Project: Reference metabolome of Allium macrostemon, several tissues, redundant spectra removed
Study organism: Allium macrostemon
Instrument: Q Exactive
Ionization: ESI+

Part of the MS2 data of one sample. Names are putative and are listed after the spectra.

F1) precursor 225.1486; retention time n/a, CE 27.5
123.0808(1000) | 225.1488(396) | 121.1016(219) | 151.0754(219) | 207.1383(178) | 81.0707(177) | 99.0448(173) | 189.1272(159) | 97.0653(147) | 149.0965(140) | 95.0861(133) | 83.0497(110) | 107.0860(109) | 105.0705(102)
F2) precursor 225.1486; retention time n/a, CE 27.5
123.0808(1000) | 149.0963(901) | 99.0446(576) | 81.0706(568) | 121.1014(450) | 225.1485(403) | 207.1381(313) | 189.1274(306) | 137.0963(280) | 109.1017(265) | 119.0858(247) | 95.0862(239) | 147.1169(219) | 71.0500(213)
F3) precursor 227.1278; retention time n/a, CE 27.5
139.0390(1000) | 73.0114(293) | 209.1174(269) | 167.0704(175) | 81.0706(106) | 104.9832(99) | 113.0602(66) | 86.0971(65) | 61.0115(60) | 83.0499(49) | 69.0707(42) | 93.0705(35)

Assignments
F1 (225.1486): Ion C13H21O3+, likely [M+H]+ of C13H20O3; structure open. Confidence 0.73.
Peak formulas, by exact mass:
- 81.0707 = C6H9+
- 83.0497 = C5H7O+
- 95.0861 = C7H11+
- 97.0653 = C6H9O+
- 99.0448 = C5H7O2+
- 105.0705 = C8H9+
- 107.0860 = C8H11+
- 121.1016 = C9H13+
- 123.0808 = C8H11O+
- 149.0965 = C10H13O+
- 151.0754 = C9H11O2+
- 189.1272 = C13H17O+
- 207.1383 = C13H19O2+
- 225.1488 = precursor
F2 (225.1486): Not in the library, but it fragments like Jasmonic acid (CCC=CCC1C(=O)CCC1CC(=O)O) offset by +14.0157 = +CH2. Ion C13H21O3+, neutral C13H20O3. The link is tentative.
Peak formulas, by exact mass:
- 71.0500 = C4H7O+
- 81.0706 = C6H9+
- 95.0862 = C7H11+
- 99.0446 = C5H7O2+
- 109.1017 = C8H13+
- 119.0858 = C9H11+
- 121.1014 = C9H13+
- 123.0808 = C8H11O+
- 137.0963 = C9H13O+
- 147.1169 = C11H15+
- 225.1485 = precursor
F3 (227.1278): Ion C12H19O4+, likely [M+H]+ of C12H18O4; structure open.
Peak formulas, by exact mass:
- 69.0707 = C5H9+
- 81.0706 = C6H9+
- 83.0499 = C5H7O+
- 113.0602 = C6H9O2+
- 139.0390 = C7H7O3+
- 167.0704 = C9H11O3+
- 209.1174 = C12H17O3+
